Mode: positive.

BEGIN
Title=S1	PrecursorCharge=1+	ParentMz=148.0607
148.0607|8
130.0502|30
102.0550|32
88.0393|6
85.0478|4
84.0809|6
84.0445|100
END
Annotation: C5H9NO4, seen as [M+H]+. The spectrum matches glutamic acid, NC(CCC(=O)O)C(=O)O (MSI level 2). Class: Organic acids and derivatives > Carboxylic acids and derivatives. tR 27 s.
Annotated peaks: m/z 84.0445 C4H6NO+ (CH2O2 + H2O lost) | m/z 102.0550 C4H8NO2+ (CH2O2 lost) | m/z 130.0502 C5H8NO3+ (H2O lost) | m/z 148.0607 C5H10NO4+ precursor

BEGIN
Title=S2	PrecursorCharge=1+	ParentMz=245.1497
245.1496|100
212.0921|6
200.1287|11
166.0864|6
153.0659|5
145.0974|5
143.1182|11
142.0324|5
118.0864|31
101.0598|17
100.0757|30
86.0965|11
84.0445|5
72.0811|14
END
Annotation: Best ion formula, uncertain: C11H21N2O4+. Another ion of the same compound would help confirm this. tR 30 s.
Annotated peaks: m/z 72.0811 C4H10N+ | m/z 84.0445 C4H6NO+ | m/z 86.0965 C5H12N+ | m/z 100.0757 C5H10NO+ | m/z 101.0598 C5H9O2+ | m/z 118.0864 C5H12NO2+ | m/z 143.1182 C7H15N2O+ | m/z 145.0974 C6H13N2O2+ | m/z 166.0864 C9H12NO2+ (C2H9NO2 lost) | m/z 200.1287 C10H18NO3+ (CH3NO lost) | m/z 245.1496 C11H21N2O4+ precursor

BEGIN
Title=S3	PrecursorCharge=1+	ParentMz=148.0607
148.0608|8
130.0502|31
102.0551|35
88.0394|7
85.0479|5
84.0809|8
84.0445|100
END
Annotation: Putatively glutamic acid (C5H9NO4, [M+H]+): C(=O)(O)C(N)CCC(=O)O. (Organic acids and derivatives > Carboxylic acids and derivatives). tR 38 s.
Annotated peaks: m/z 84.0445 C4H6NO+ (CH2O2 + H2O lost) | m/z 102.0551 C4H8NO2+ (CH2O2 lost) | m/z 130.0502 C5H8NO3+ (H2O lost) | m/z 148.0608 C5H10NO4+ precursor

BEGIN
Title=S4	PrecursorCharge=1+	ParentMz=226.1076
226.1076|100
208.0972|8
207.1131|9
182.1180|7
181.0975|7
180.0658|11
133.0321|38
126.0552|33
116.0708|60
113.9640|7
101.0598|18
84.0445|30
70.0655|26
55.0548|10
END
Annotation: The ion is C11H16NO4+. tR 40 s.
Annotated peaks: m/z 55.0548 C4H7+ | m/z 70.0655 C4H8N+ | m/z 84.0445 C4H6NO+ | m/z 101.0598 C5H9O2+ | m/z 116.0708 C5H10NO2+ | m/z 126.0552 C6H8NO2+ | m/z 180.0658 C9H10NO3+ (C2H6O lost) | m/z 182.1180 C10H16NO2+ (CO2 lost) | m/z 208.0972 C11H14NO3+ (H2O lost) | m/z 226.1076 C11H16NO4+ precursor

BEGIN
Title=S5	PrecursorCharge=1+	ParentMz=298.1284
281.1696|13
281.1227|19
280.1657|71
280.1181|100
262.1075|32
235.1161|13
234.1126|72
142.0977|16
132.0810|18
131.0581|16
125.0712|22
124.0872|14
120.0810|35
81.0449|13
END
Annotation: Likely formula C14H19NO6 ([M+H]+, ion C14H20NO6+). tR 45 s.
Annotated peaks: m/z 120.0810 C8H10N+ | m/z 132.0810 C9H10N+ | m/z 234.1126 C13H16NO3+ (CH2O2 + H2O lost) | m/z 262.1075 C14H16NO4+ (2 H2O lost) | m/z 280.1181 C14H18NO5+ (H2O lost)
Structure candidates for C14H19NO6 [M+H]+, most likely first: O=C(O)C(Cc1ccccc1)NCC1(O)OCC(O)C1O 8% | O=C(O)C(Cc1ccccc1)NCC(=O)C(O)C(O)CO 6% | other 86%

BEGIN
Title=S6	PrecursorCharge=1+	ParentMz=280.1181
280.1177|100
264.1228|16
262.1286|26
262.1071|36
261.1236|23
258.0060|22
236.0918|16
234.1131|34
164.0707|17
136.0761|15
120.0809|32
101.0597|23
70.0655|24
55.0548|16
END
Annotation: The ion is C14H18NO5+. tR 46 s.
Annotated peaks: m/z 55.0548 C4H7+ | m/z 70.0655 C4H8N+ | m/z 101.0597 C5H9O2+ | m/z 120.0809 C8H10N+ | m/z 136.0761 C8H10NO+ | m/z 164.0707 C9H10NO2+ | m/z 234.1131 C13H16NO3+ (CH2O2 lost) | m/z 236.0918 C12H14NO4+ (C2H4O lost) | m/z 262.1071 C14H16NO4+ (H2O lost) | m/z 280.1177 C14H18NO5+ precursor

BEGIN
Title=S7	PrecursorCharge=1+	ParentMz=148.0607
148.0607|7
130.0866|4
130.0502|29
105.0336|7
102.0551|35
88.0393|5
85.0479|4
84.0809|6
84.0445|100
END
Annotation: [M+H]+, C5H9NO4, NC(CCC(=O)O)C(=O)O, glutamic acid [level 2]. Belongs to Organic acids and derivatives / Carboxylic acids and derivatives. tR 48 s.
Annotated peaks: m/z 84.0445 C4H6NO+ (CH2O2 + H2O lost) | m/z 102.0551 C4H8NO2+ (CH2O2 lost) | m/z 130.0502 C5H8NO3+ (H2O lost) | m/z 148.0607 C5H10NO4+ precursor

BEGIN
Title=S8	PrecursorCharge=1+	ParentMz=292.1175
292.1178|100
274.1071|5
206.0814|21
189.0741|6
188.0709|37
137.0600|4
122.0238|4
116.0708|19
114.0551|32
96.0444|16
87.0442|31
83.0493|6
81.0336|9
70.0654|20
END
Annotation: Best ion formula, uncertain: C15H18NO5+. tR 50 s.
Annotated peaks: m/z 70.0654 C4H8N+ | m/z 81.0336 C5H5O+ | m/z 83.0493 C5H7O+ | m/z 87.0442 C4H7O2+ | m/z 96.0444 C5H6NO+ | m/z 114.0551 C5H8NO2+ | m/z 116.0708 C5H10NO2+ | m/z 122.0238 C6H4NO2+ | m/z 137.0600 C8H9O2+ | m/z 188.0709 C11H10NO2+ | m/z 206.0814 C11H12NO3+ (C4H6O2 lost) | m/z 274.1071 C15H16NO4+ (H2O lost) | m/z 292.1178 C15H18NO5+ precursor

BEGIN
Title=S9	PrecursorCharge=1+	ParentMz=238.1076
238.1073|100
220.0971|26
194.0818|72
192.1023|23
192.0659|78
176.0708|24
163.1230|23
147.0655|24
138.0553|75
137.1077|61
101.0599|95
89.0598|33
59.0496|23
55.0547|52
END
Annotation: Likely formula C12H15NO4 ([M+H]+, ion C12H16NO4+). tR 51 s.
Annotated peaks: m/z 55.0547 C4H7+ | m/z 59.0496 C3H7O+ | m/z 89.0598 C4H9O2+ | m/z 101.0599 C5H9O2+ | m/z 138.0553 C7H8NO2+ | m/z 147.0655 C6H11O4+ (C6H5N lost) | m/z 176.0708 C10H10NO2+ (C2H6O2 lost) | m/z 192.0659 C10H10NO3+ (C2H6O lost) | m/z 192.1023 C11H14NO2+ (CH2O2 lost) | m/z 194.0818 C10H12NO3+ (C2H4O lost) | m/z 220.0971 C12H14NO3+ (H2O lost) | m/z 238.1073 C12H16NO4+ precursor

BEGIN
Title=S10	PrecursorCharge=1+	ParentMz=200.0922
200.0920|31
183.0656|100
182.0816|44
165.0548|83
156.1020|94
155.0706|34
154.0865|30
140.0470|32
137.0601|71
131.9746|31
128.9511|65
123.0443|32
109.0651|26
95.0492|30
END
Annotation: The ion is C9H14NO4+. tR 56 s.
Annotated peaks: m/z 95.0492 C6H7O+ | m/z 109.0651 C7H9O+ (C2H5NO3 lost) | m/z 123.0443 C7H7O2+ (C2H7NO2 lost) | m/z 137.0601 C8H9O2+ (CH5NO2 lost) | m/z 140.0470 C7H8O3+• | m/z 154.0865 C8H12NO2+ (CH2O2 lost) | m/z 155.0706 C8H11O3+ (CH3NO lost) | m/z 156.1020 C8H14NO2+ (CO2 lost) | m/z 165.0548 C9H9O3+ (H2O + NH3 lost) | m/z 182.0816 C9H12NO3+ (H2O lost) | m/z 183.0656 C9H11O4+ (NH3 lost) | m/z 200.0920 C9H14NO4+ precursor

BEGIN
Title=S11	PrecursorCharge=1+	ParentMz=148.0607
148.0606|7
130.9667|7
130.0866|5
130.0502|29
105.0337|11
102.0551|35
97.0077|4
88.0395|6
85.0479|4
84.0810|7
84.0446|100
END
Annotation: Formula C5H9NO4, ion [M+H]+. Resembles glutamic acid (C(=O)(O)CCC(N)C(=O)O) but not peak for peak; possibly an isomer. Class: Organic acids and derivatives / Carboxylic acids and derivatives. tR 59 s.
Annotated peaks: m/z 84.0446 C4H6NO+ (CH2O2 + H2O lost) | m/z 102.0551 C4H8NO2+ (CH2O2 lost) | m/z 130.0502 C5H8NO3+ (H2O lost) | m/z 148.0606 C5H10NO4+ precursor

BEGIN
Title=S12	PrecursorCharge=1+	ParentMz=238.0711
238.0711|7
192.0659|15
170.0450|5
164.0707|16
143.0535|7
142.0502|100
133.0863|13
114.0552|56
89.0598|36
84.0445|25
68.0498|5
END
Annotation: The ion is C11H12NO5+. Likely class: Carboxylic acids and derivatives. tR 62 s.
Annotated peaks: m/z 68.0498 C4H6N+ | m/z 84.0445 C4H6NO+ | m/z 114.0552 C5H8NO2+ | m/z 142.0502 C6H8NO3+ (C5H4O2 lost) | m/z 164.0707 C9H10NO2+ (C2H2O3 lost) | m/z 170.0450 C7H8NO4+ (C4H4O lost) | m/z 192.0659 C10H10NO3+ (CH2O2 lost) | m/z 238.0711 C11H12NO5+ precursor

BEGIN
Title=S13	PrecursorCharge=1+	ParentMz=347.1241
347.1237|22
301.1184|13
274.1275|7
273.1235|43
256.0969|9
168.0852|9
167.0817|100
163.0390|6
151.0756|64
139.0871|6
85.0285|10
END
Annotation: Likely formula C17H18N2O6 ([M+H]+, ion C17H19N2O6+). tR 65 s.
Annotated peaks: m/z 85.0285 C4H5O2+ | m/z 139.0871 C7H11N2O+ | m/z 151.0756 C9H11O2+ | m/z 163.0390 C9H7O3+ | m/z 167.0817 C8H11N2O2+ | m/z 256.0969 C15H14NO3+ (C2H5NO3 lost) | m/z 273.1235 C15H17N2O3+ (C2H2O3 lost) | m/z 301.1184 C16H17N2O4+ (CH2O2 lost) | m/z 347.1237 C17H19N2O6+ precursor

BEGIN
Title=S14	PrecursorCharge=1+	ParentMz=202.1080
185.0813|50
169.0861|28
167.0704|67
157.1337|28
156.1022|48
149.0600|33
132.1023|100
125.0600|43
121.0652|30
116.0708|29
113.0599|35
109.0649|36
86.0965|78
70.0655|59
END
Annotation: The ion is C9H16NO4+. tR 67 s.
Annotated peaks: m/z 70.0655 C4H8N+ | m/z 86.0965 C5H12N+ | m/z 109.0649 C7H9O+ (C2H7NO3 lost) | m/z 113.0599 C6H9O2+ (C3H7NO2 lost) | m/z 116.0708 C5H10NO2+ (C4H6O2 lost) | m/z 121.0652 C8H9O+ (CH7NO3 lost) | m/z 125.0600 C7H9O2+ (C2H7NO2 lost) | m/z 132.1023 C6H14NO2+ (C3H2O2 lost) | m/z 149.0600 C9H9O2+ (2 H2O + NH3 lost) | m/z 156.1022 C8H14NO2+ (CH2O2 lost) | m/z 167.0704 C9H11O3+ (H2O + NH3 lost) | m/z 185.0813 C9H13O4+ (NH3 lost)

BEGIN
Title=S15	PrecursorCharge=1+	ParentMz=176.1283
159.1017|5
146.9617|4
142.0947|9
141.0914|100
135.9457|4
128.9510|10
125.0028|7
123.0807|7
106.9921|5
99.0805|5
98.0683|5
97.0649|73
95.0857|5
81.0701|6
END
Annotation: Likely formula C8H14O3 ([M+NH4]+, ion C8H18NO3+). tR 68 s.
Annotated peaks: m/z 81.0701 C6H9+ (C2H9NO3 lost) | m/z 95.0857 C7H11+ (CH7NO3 lost) | m/z 97.0649 C6H9O+ (C2H9NO2 lost) | m/z 99.0805 C6H11O+ (C2H7NO2 lost) | m/z 123.0807 C8H11O+ (2 H2O + NH3 lost) | m/z 141.0914 C8H13O2+ (H2O + NH3 lost) | m/z 159.1017 C8H15O3+ (NH3 lost)
Structure candidates for C8H14O3 [M+NH4]+, most likely first: 5-ethyl-5-[(1R)-1-hydroxyethyl]oxolan-2-one, CCC1(C(C)O)CCC(=O)O1 5% | 4-ethyl-5-oxohexanoic acid, CCC(CCC(=O)O)C(C)=O 5% | 6-(1-hydroxyethyl)-5-methyloxan-2-one, CC(O)C1OC(=O)CCC1C 4% | other 86%

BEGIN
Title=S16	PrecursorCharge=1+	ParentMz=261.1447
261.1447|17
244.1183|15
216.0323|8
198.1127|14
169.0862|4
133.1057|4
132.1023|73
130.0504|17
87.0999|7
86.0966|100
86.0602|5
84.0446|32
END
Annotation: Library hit: gamma-Glutamylleucine; C11H20N2O5; [M+H]+; CC(C)CC(NC(=O)CCC(N)C(=O)O)C(=O)O. Stereochemistry is not determined. (Organic acids and derivatives / Carboxylic acids and derivatives). tR 70 s.
Annotated peaks: m/z 84.0446 C4H6NO+ | m/z 86.0602 C4H8NO+ | m/z 86.0966 C5H12N+ | m/z 130.0504 C5H8NO3+ | m/z 132.1023 C6H14NO2+ | m/z 169.0862 C9H13O3+ (C2H8N2O2 lost) | m/z 198.1127 C10H16NO3+ (CH5NO2 lost) | m/z 244.1183 C11H18NO5+ (NH3 lost) | m/z 261.1447 C11H21N2O5+ precursor

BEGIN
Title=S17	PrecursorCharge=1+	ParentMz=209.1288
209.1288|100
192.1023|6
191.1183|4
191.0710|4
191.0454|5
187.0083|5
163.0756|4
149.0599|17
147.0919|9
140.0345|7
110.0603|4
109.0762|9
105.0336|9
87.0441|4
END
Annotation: The ion is C11H17N2O2+. tR 72 s.
Annotated peaks: m/z 87.0441 C4H7O2+ | m/z 105.0336 C7H5O+ | m/z 109.0762 C6H9N2+ | m/z 110.0603 C6H8NO+ (C5H9NO lost) | m/z 147.0919 C9H11N2+ (C2H6O2 lost) | m/z 149.0599 C9H9O2+ (C2H8N2 lost) | m/z 163.0756 C10H11O2+ (CH6N2 lost) | m/z 191.1183 C11H15N2O+ (H2O lost) | m/z 192.1023 C11H14NO2+ (NH3 lost) | m/z 209.1288 C11H17N2O2+ precursor

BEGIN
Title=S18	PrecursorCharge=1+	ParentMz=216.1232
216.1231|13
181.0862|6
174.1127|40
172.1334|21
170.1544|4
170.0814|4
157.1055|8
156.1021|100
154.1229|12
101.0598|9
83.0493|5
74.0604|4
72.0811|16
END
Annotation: The ion is C10H18NO4+. tR 78 s.
Annotated peaks: m/z 72.0811 C4H10N+ | m/z 74.0604 C3H8NO+ | m/z 83.0493 C5H7O+ | m/z 101.0598 C5H9O2+ | m/z 154.1229 C9H16NO+ (CH2O3 lost) | m/z 156.1021 C8H14NO2+ (C2H4O2 lost) | m/z 170.0814 C8H12NO3+ (C2H6O lost) | m/z 172.1334 C9H18NO2+ (CO2 lost) | m/z 174.1127 C8H16NO3+ (C2H2O lost) | m/z 181.0862 C10H13O3+ (H2O + NH3 lost) | m/z 216.1231 C10H18NO4+ precursor

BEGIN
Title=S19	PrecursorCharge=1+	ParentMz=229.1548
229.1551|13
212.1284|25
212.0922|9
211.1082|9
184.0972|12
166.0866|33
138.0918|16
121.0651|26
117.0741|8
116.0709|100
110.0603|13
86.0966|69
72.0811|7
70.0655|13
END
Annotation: Likely formula C11H20N2O3 ([M+H]+, ion C11H21N2O3+). Likely class: Carboxylic acids and derivatives. tR 80 s.
Annotated peaks: m/z 70.0655 C4H8N+ | m/z 72.0811 C4H10N+ | m/z 86.0966 C5H12N+ | m/z 110.0603 C6H8NO+ | m/z 116.0709 C5H10NO2+ | m/z 121.0651 C8H9O+ | m/z 138.0918 C8H12NO+ (C3H9NO2 lost) | m/z 166.0866 C9H12NO2+ (C2H9NO lost) | m/z 184.0972 C9H14NO3+ (C2H7N lost) | m/z 212.1284 C11H18NO3+ (NH3 lost) | m/z 229.1551 C11H21N2O3+ precursor
Structure candidates for C11H20N2O3 [M+H]+, most likely first: Leucylproline, CC(C)CC(N)C(=O)N1CCCC1C(=O)O 8% | H-Ile-Pro-OH, CCC(C)C(N)C(=O)N1CCCC1C(=O)O 8% | other 84%

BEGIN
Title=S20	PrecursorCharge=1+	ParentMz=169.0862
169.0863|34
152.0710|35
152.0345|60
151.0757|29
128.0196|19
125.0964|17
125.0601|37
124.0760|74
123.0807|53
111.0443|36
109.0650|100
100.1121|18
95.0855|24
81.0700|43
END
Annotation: Likely formula C9H12O3 ([M+H]+, ion C9H13O3+). tR 83 s.
Annotated peaks: m/z 81.0700 C6H9+ (C3H4O3 lost) | m/z 95.0855 C7H11+ (C2H2O3 lost) | m/z 109.0650 C7H9O+ (C2H4O2 lost) | m/z 111.0443 C6H7O2+ (C3H6O lost) | m/z 123.0807 C8H11O+ (CH2O2 lost) | m/z 125.0601 C7H9O2+ (C2H4O lost) | m/z 125.0964 C8H13O+ (CO2 lost) | m/z 151.0757 C9H11O2+ (H2O lost) | m/z 169.0863 C9H13O3+ precursor

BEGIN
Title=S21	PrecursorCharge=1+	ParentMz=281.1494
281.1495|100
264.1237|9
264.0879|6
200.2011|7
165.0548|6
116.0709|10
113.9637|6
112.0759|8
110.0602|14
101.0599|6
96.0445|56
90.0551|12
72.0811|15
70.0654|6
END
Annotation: Likely formula C14H20N2O4 ([M+H]+, ion C14H21N2O4+). tR 84 s.
Annotated peaks: m/z 70.0654 C4H8N+ | m/z 72.0811 C4H10N+ | m/z 90.0551 C3H8NO2+ | m/z 96.0445 C5H6NO+ | m/z 101.0599 C5H9O2+ | m/z 110.0602 C6H8NO+ | m/z 112.0759 C6H10NO+ | m/z 116.0709 C5H10NO2+ | m/z 165.0548 C9H9O3+ | m/z 264.1237 C14H18NO4+ (NH3 lost) | m/z 281.1495 C14H21N2O4+ precursor

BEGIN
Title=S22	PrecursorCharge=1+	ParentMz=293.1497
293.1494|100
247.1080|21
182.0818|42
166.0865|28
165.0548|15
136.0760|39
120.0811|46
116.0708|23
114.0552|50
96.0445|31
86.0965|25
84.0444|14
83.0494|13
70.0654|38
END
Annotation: The ion is C15H21N2O4+. Likely class: Carboxylic acids and derivatives. tR 84 s.
Annotated peaks: m/z 70.0654 C4H8N+ | m/z 83.0494 C5H7O+ | m/z 84.0444 C4H6NO+ | m/z 86.0965 C5H12N+ | m/z 96.0445 C5H6NO+ | m/z 114.0552 C5H8NO2+ | m/z 116.0708 C5H10NO2+ | m/z 120.0811 C8H10N+ | m/z 136.0760 C8H10NO+ | m/z 165.0548 C9H9O3+ | m/z 166.0865 C9H12NO2+ | m/z 182.0818 C9H12NO3+ | m/z 247.1080 C13H15N2O3+ (C2H6O lost) | m/z 293.1494 C15H21N2O4+ precursor

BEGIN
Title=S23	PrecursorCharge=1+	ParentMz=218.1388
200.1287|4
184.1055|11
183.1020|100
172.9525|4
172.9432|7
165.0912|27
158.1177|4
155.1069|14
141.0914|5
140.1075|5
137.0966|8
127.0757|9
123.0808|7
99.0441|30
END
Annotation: The ion is C10H20NO4+. tR 92 s.
Annotated peaks: m/z 99.0441 C5H7O2+ | m/z 123.0808 C8H11O+ (C2H9NO3 lost) | m/z 127.0757 C7H11O2+ (C3H9NO2 lost) | m/z 137.0966 C9H13O+ (CH7NO3 lost) | m/z 141.0914 C8H13O2+ (C2H7NO2 lost) | m/z 155.1069 C9H15O2+ (CH5NO2 lost) | m/z 158.1177 C8H16NO2+ (C2H4O2 lost) | m/z 165.0912 C10H13O2+ (2 H2O + NH3 lost) | m/z 183.1020 C10H15O3+ (H2O + NH3 lost) | m/z 200.1287 C10H18NO3+ (H2O lost)

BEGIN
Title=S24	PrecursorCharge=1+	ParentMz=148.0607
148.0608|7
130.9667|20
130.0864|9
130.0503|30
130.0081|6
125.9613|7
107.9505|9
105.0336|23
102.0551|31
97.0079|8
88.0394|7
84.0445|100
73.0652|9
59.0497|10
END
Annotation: C5H9NO4, seen as [M+H]+; assigned to glutamic acid, NC(CCC(=O)O)C(=O)O. Likely class: Carboxylic acids and derivatives. tR 93 s.
Annotated peaks: m/z 59.0497 C3H7O+ (C2H3NO3 lost) | m/z 73.0652 C4H9O+ (CHNO3 lost) | m/z 84.0445 C4H6NO+ (CH2O2 + H2O lost) | m/z 88.0394 C3H6NO2+ (C2H4O2 lost) | m/z 102.0551 C4H8NO2+ (CH2O2 lost) | m/z 130.0503 C5H8NO3+ (H2O lost) | m/z 148.0608 C5H10NO4+ precursor
Structure candidates for C5H9NO4 [M+H]+, most likely first: glutamic acid, NC(CCC(=O)O)C(=O)O 91% | other 9%

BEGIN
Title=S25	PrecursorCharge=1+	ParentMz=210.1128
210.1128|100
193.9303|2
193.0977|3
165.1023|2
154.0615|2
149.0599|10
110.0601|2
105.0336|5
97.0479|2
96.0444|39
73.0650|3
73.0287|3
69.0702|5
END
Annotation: The ion is C11H16NO3+. tR 93 s.
Annotated peaks: m/z 69.0702 C5H9+ | m/z 73.0287 C3H5O2+ | m/z 73.0650 C4H9O+ | m/z 96.0444 C5H6NO+ | m/z 105.0336 C7H5O+ | m/z 110.0601 C6H8NO+ | m/z 149.0599 C9H9O2+ (C2H7NO lost) | m/z 210.1128 C11H16NO3+ precursor
Structure candidates for C11H15NO3 [M+H]+, most likely first: N,N-bis(2-hydroxyethyl)benzamide, O=C(c1ccccc1)N(CCO)CCO 21% | other 79%

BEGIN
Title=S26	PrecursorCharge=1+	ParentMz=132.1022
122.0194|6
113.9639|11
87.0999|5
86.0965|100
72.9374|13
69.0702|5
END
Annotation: Likely formula C6H13NO2 ([M+H]+, ion C6H14NO2+). Likely class: Carboxylic acids and derivatives. tR 97 s.
Annotated peaks: m/z 69.0702 C5H9+ (CH5NO2 lost) | m/z 86.0965 C5H12N+ (CH2O2 lost)
Structure candidates for C6H13NO2 [M+H]+, most likely first: Leucine, CC(C)CC(N)C(=O)O 23% | Isoleucine, CCC(C)C(N)C(=O)O 12% | Norleucine, CCCCC(N)C(=O)O 5% | other 60%

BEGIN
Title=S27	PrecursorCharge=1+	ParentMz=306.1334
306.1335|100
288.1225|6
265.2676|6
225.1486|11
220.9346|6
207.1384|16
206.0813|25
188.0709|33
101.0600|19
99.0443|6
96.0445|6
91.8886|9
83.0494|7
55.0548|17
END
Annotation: Best ion formula, uncertain: C16H20NO5+. tR 98 s.
Annotated peaks: m/z 55.0548 C4H7+ | m/z 83.0494 C5H7O+ | m/z 96.0445 C5H6NO+ | m/z 99.0443 C5H7O2+ | m/z 101.0600 C5H9O2+ | m/z 188.0709 C11H10NO2+ | m/z 206.0813 C11H12NO3+ | m/z 207.1384 C13H19O2+ (C3HNO3 lost) | m/z 306.1335 C16H20NO5+ precursor

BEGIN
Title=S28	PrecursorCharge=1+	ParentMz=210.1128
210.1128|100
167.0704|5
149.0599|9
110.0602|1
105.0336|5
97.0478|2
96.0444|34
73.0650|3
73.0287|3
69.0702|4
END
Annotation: The ion is C11H16NO3+. tR 103 s.
Annotated peaks: m/z 69.0702 C5H9+ | m/z 73.0287 C3H5O2+ | m/z 73.0650 C4H9O+ | m/z 96.0444 C5H6NO+ | m/z 105.0336 C7H5O+ | m/z 110.0602 C6H8NO+ | m/z 149.0599 C9H9O2+ (C2H7NO lost) | m/z 167.0704 C9H11O3+ (C2H5N lost) | m/z 210.1128 C11H16NO3+ precursor

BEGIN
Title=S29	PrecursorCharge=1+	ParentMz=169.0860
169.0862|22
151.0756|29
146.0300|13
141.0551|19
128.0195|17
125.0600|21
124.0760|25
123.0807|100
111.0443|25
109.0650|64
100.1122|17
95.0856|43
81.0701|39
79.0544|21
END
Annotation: Likely formula C9H12O3 ([M+H]+, ion C9H13O3+). tR 105 s.
Annotated peaks: m/z 79.0544 C6H7+ (C3H6O3 lost) | m/z 81.0701 C6H9+ (C3H4O3 lost) | m/z 95.0856 C7H11+ (C2H2O3 lost) | m/z 109.0650 C7H9O+ (C2H4O2 lost) | m/z 111.0443 C6H7O2+ (C3H6O lost) | m/z 123.0807 C8H11O+ (CH2O2 lost) | m/z 125.0600 C7H9O2+ (C2H4O lost) | m/z 141.0551 C7H9O3+ (C2H4 lost) | m/z 151.0756 C9H11O2+ (H2O lost) | m/z 169.0862 C9H13O3+ precursor

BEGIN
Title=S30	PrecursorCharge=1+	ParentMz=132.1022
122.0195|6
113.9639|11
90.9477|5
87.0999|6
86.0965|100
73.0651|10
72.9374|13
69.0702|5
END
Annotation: Likely formula C6H13NO2 ([M+H]+, ion C6H14NO2+). Likely class: Carboxylic acids and derivatives. tR 108 s.
Annotated peaks: m/z 69.0702 C5H9+ (CH5NO2 lost) | m/z 73.0651 C4H9O+ (C2H5NO lost) | m/z 86.0965 C5H12N+ (CH2O2 lost)
Structure candidates for C6H13NO2 [M+H]+, most likely first: Leucine, CC(C)CC(N)C(=O)O 23% | Isoleucine, CCC(C)C(N)C(=O)O 12% | Norleucine, CCCCC(N)C(=O)O 5% | other 60%

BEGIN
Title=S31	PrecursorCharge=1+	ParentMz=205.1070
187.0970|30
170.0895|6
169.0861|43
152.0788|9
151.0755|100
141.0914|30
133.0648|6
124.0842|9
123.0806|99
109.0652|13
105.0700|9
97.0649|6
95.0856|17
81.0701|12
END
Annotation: Likely formula C9H16O5 ([M+H]+, ion C9H17O5+). tR 109 s.
Annotated peaks: m/z 81.0701 C6H9+ | m/z 95.0856 C7H11+ | m/z 97.0649 C6H9O+ | m/z 105.0700 C8H9+ | m/z 109.0652 C7H9O+ (C2H8O4 lost) | m/z 123.0806 C8H11O+ (CH6O4 lost) | m/z 133.0648 C9H9O+ (H8O4 lost) | m/z 141.0914 C8H13O2+ (CH2O2 + H2O lost) | m/z 151.0755 C9H11O2+ (3 H2O lost) | m/z 169.0861 C9H13O3+ (2 H2O lost) | m/z 187.0970 C9H15O4+ (H2O lost)

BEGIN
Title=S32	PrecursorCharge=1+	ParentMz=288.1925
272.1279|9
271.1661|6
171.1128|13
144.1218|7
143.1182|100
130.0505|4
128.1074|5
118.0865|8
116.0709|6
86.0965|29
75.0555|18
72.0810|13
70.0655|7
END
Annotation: Likely formula C13H25N3O4 ([M+H]+, ion C13H26N3O4+). tR 114 s.
Annotated peaks: m/z 70.0655 C4H8N+ | m/z 72.0810 C4H10N+ | m/z 75.0555 C2H7N2O+ | m/z 86.0965 C5H12N+ | m/z 116.0709 C5H10NO2+ | m/z 118.0865 C5H12NO2+ | m/z 128.1074 C7H14NO+ | m/z 130.0505 C5H8NO3+ | m/z 143.1182 C7H15N2O+ | m/z 171.1128 C8H15N2O2+ | m/z 271.1661 C13H23N2O4+ (NH3 lost)
Structure candidates for C13H25N3O4 [M+H]+, most likely first: Gly-Ile-Val, CCC(C)C(NC(=O)CN)C(=O)NC(C(=O)O)C(C)C 23% | Gly-Leu-Val, CC(C)CC(NC(=O)CN)C(=O)NC(C(=O)O)C(C)C 7% | other 70%

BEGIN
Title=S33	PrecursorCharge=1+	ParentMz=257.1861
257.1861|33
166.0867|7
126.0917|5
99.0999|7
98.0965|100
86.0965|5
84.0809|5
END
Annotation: Likely formula C13H24N2O3 ([M+H]+, ion C13H25N2O3+). Likely class: Carboxylic acids and derivatives. tR 115 s.
Annotated peaks: m/z 84.0809 C5H10N+ | m/z 86.0965 C5H12N+ | m/z 98.0965 C6H12N+ | m/z 126.0917 C7H12NO+ | m/z 257.1861 C13H25N2O3+ precursor
